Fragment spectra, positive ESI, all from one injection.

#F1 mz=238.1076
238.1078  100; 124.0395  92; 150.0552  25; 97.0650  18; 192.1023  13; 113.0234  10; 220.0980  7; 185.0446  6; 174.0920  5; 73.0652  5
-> Ion formula C12H16NO4+; adduct and structure open. Retention 2.5 min.
Peak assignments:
  238.1078: C12H16NO4+ precursor
  220.0980: C12H14NO3+
  192.1023: C11H14NO2+
  174.0920: C11H12NO+
  150.0552: C8H8NO2+
  124.0395: C6H6NO2+
  113.0234: C5H5O3+
  97.0650: C6H9O+
  73.0652: C4H9O+

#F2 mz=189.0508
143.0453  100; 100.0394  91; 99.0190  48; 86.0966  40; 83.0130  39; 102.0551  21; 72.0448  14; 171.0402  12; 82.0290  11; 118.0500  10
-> Ion C6H9N2O5+, likely [M+H]+ of C6H8N2O5; structure open. Retention 2.2 min.
Peak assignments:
  171.0402: C6H7N2O4+
  143.0453: C5H7N2O3+
  118.0500: C4H8NO3+
  102.0551: C4H8NO2+
  100.0394: C4H6NO2+
  99.0190: C3H3N2O2+
  83.0130: C4H3O2+
  82.0290: C4H4NO+
  72.0448: C3H6NO+
Structure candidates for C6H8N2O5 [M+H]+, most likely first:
  O=C1NC(=O)C(CC(O)C(=O)O)N1 (in silico) (0.18)
  other (0.82)

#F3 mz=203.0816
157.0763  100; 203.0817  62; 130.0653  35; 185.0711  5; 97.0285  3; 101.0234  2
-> Ion formula C11H11N2O2+; adduct and structure open. Retention 2.7 min.
Peak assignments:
  203.0817: C11H11N2O2+ precursor
  185.0711: C11H9N2O+
  157.0763: C10H9N2+
  130.0653: C9H8N+
Structure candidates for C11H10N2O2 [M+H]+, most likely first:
  Imino-tryptophan, N=C(Cc1c[nH]c2ccccc12)C(=O)O (0.10)
  other (0.90)

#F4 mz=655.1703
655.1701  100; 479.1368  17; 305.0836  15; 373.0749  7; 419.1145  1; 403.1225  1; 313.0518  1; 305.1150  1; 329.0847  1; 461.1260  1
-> Ion C23H36NaO20+, likely [M+Na]+ of C23H36O20; structure open. Retention 3.1 min.
Peak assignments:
  655.1701: C23H36NaO20+ precursor
  479.1368: C17H28NaO14+
  461.1260: C17H26NaO13+
  373.0749: C13H18NaO11+
  329.0847: C12H18NaO9+
  305.0836: C10H18NaO9+

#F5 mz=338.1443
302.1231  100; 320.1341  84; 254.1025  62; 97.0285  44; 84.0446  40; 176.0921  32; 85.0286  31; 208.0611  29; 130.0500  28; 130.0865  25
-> Ion C13H24NO9+, likely [M+H]+ of C13H23NO9; structure open. Likely class: Carboxylic acids and derivatives. Retention 2.4 min.
Peak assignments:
  320.1341: C13H22NO8+
  302.1231: C13H20NO7+
  254.1025: C12H16NO5+
  208.0611: C10H10NO4+
  176.0921: C7H14NO4+
  130.0865: C6H12NO2+
  130.0500: C5H8NO3+
  97.0285: C5H5O2+
  85.0286: C4H5O2+
  84.0446: C4H6NO+
Structure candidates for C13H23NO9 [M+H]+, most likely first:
  CCOC(=O)CCC(NCC(=O)C(O)C(O)C(O)CO)C(=O)O (in silico) (0.15)
  other (0.85)

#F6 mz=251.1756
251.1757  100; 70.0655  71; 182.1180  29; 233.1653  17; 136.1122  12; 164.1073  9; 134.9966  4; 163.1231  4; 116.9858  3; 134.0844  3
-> Ion formula C14H23N2O2+; adduct and structure open. Retention 3.6 min.
Peak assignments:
  251.1757: C14H23N2O2+ precursor
  233.1653: C14H21N2O+
  182.1180: C10H16NO2+
  164.1073: C10H14NO+
  163.1231: C10H15N2+
  136.1122: C9H14N+
  70.0655: C4H8N+

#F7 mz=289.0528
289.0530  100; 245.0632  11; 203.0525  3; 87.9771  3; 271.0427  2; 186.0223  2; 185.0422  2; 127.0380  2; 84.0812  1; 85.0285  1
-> Ion C9H14NaO9+, likely [M+Na]+ of C9H14O9; structure open. Retention 2.2 min.
Peak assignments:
  289.0530: C9H14NaO9+ precursor
  271.0427: C9H12NaO8+
  245.0632: C8H14NaO7+
  203.0525: C6H12NaO6+
  185.0422: C6H10NaO5+
  85.0285: C4H5O2+
Structure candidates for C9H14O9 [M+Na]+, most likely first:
  O=C(O)CC(=O)OCC1OC(O)C(O)C(O)C1O (0.24)
  O=CC(O)C(O)C(O)C(O)COC(=O)CC(=O)O (0.05)
  other (0.71)

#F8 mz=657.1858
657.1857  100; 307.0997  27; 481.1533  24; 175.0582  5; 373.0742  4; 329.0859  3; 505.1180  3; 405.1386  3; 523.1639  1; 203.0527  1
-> Ion C23H38NaO20+, likely [M+Na]+ of C23H38O20; structure open. Retention 3.4 min.
Peak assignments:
  657.1857: C23H38NaO20+ precursor
  481.1533: C17H30NaO14+
  373.0742: C13H18NaO11+
  307.0997: C10H20NaO9+
  175.0582: C5H12NaO5+

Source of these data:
Organism listed for the study: Solanum lycopersicum
MS platform: Q Exactive
Preparation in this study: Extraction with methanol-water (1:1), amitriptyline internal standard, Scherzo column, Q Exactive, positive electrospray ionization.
Material: soil
Extract: methanol-water (1:1)
Method: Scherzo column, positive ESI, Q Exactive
Study: Tomato Endophyte Positive Mode
MassIVE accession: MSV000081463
